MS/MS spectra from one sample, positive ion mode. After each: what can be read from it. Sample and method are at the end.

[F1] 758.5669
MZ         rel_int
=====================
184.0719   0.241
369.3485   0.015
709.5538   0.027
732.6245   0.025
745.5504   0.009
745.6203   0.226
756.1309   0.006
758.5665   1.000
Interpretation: PC 34:2, C42H80NO8P, [M+H]+; phosphatidylcholine by its class-specific fragments. Observed at 9.5 min.
Assigned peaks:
184.0719 C9H12O4+•
758.5665 precursor

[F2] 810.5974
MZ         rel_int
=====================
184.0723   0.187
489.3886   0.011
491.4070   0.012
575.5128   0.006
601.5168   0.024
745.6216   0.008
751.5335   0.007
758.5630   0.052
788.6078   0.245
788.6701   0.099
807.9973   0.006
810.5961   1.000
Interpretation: [M+H]+ of PC 38:4, C46H84NO8P (rule-based lipid annotation). Observed at 9.5 min.
Assigned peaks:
184.0723 C5H15NO4P+
491.4070 C31H55O4+
601.5168 C39H69O4+
758.5630 C46H79O6P+•
810.5961 precursor

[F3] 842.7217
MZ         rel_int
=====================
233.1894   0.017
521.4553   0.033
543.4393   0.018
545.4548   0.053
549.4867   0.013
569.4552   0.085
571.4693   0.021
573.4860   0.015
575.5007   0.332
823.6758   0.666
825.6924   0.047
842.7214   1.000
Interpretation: Level 3: TG 50:5 | C53H92O6 | [M+NH4]+. Observed at 10.0 min.
Assigned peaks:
521.4553 C33H61O4+
545.4548 C35H61O4+
569.4552 C37H61O4+
575.5007 C37H67O4+
825.6924 C53H93O6+ (NH3 lost)
842.7214 precursor

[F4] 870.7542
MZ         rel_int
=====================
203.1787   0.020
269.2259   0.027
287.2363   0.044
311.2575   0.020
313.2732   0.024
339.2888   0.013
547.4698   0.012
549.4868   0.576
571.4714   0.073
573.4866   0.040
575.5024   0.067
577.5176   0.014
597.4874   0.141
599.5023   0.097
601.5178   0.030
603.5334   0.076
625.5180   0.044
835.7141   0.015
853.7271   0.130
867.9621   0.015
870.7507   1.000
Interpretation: triacylglycerol; TG 52:5; C55H96O6; [M+NH4]+. Observed at 10.2 min.
Assigned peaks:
269.2259 C20H29+
287.2363 C20H31O+
313.2732 C19H37O3+
549.4868 C35H65O4+
571.4714 C37H63O4+
573.4866 C37H65O4+
575.5024 C37H67O4+
597.4874 C39H65O4+
599.5023 C39H67O4+
601.5178 C39H69O4+
603.5334 C39H71O4+
625.5180 C41H69O4+
853.7271 C55H97O6+ (NH3 lost)
870.7507 precursor

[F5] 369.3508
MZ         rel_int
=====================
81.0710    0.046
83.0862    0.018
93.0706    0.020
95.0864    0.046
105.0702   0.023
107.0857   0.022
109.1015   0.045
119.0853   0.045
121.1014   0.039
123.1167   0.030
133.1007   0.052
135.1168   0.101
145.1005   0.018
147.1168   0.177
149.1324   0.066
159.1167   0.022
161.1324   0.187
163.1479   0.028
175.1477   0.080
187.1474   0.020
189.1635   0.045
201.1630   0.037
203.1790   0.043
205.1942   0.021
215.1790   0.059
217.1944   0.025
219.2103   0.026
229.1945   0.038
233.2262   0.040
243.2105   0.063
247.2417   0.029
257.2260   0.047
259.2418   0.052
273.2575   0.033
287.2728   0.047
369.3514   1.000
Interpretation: Composition C27H45+; not identified further. Likely class: Steroids and steroid derivatives. Possibly formed in the source. (p = 1.00). Observed at 10.6 min.
Assigned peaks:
83.0862 C6H11+
93.0706 C7H9+
95.0864 C7H11+
105.0702 C8H9+
107.0857 C8H11+
109.1015 C8H13+
119.0853 C9H11+
121.1014 C9H13+
123.1167 C9H15+
133.1007 C10H13+
135.1168 C10H15+
145.1005 C11H13+
147.1168 C11H15+
149.1324 C11H17+
159.1167 C12H15+
161.1324 C12H17+
163.1479 C12H19+
175.1477 C13H19+
187.1474 C14H19+
189.1635 C14H21+
201.1630 C15H21+
203.1790 C15H23+
205.1942 C15H25+
215.1790 C16H23+
217.1944 C16H25+
219.2103 C16H27+
229.1945 C17H25+
233.2262 C17H29+
243.2105 C18H27+
247.2417 C18H31+
257.2260 C19H29+
259.2418 C19H31+
273.2575 C20H33+ (C7H12 lost)
287.2728 C21H35+ (C6H10 lost)
369.3514 precursor

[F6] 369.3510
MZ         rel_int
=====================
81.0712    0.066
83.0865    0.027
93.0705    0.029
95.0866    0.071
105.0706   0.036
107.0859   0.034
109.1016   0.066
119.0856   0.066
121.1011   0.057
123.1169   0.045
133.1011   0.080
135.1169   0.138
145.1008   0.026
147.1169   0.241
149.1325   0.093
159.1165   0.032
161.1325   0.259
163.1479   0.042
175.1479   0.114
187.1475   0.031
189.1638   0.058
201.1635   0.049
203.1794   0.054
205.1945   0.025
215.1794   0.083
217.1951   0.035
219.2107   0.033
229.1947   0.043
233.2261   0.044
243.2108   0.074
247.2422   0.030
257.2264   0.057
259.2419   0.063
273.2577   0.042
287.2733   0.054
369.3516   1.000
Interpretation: Composition C27H45+; not identified further. Likely class: Steroids and steroid derivatives. (p = 1.00). Observed at 11.1 min.
Assigned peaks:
93.0705 C7H9+
105.0706 C8H9+
107.0859 C8H11+
109.1016 C8H13+
119.0856 C9H11+
121.1011 C9H13+
123.1169 C9H15+
133.1011 C10H13+
135.1169 C10H15+
145.1008 C11H13+
147.1169 C11H15+
149.1325 C11H17+
159.1165 C12H15+
161.1325 C12H17+
163.1479 C12H19+
175.1479 C13H19+
187.1475 C14H19+
189.1638 C14H21+
201.1635 C15H21+
203.1794 C15H23+
205.1945 C15H25+
215.1794 C16H23+
217.1951 C16H25+
219.2107 C16H27+
229.1947 C17H25+
233.2261 C17H29+
243.2108 C18H27+
247.2422 C18H31+
257.2264 C19H29+
259.2419 C19H31+
273.2577 C20H33+ (C7H12 lost)
287.2733 C21H35+ (C6H10 lost)
369.3516 precursor

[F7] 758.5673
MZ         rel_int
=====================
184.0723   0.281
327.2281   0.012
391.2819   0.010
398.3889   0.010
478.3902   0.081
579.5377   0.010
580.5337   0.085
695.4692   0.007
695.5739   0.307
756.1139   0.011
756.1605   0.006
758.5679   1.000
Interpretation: Level 3: PC 34:2 | C42H80NO8P | [M+H]+. Observed at 11.2 min.
Assigned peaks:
184.0723 C5H15NO4P+
478.3902 C29H52NO4+
758.5679 precursor

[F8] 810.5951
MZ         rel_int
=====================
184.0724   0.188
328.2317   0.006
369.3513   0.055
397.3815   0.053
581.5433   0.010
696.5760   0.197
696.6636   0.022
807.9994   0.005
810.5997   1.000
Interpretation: PC 38:4, C46H84NO8P, [M+H]+; phosphatidylcholine by its class-specific fragments. Observed at 11.4 min.
Assigned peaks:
184.0724 C5H15NO4P+
369.3513 C27H45+
397.3815 C29H49+
810.5997 precursor

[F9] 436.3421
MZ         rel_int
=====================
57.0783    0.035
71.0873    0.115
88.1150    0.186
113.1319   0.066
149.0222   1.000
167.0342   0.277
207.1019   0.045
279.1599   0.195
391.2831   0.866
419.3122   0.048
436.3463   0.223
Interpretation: C26H46NO4+; most likely C26H42O4 as [M+NH4]+. No structure assigned. Likely class: Benzene and substituted derivatives. (p = 0.94). Observed at 11.5 min.
Assigned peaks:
113.1319 C8H17+
149.0222 C8H5O3+
167.0342 C8H7O4+
207.1019 C12H15O3+
279.1599 C16H23O4+
391.2831 C24H39O4+ (C2H7N lost)
436.3463 precursor

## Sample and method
Run type: pooled QC
Dataset: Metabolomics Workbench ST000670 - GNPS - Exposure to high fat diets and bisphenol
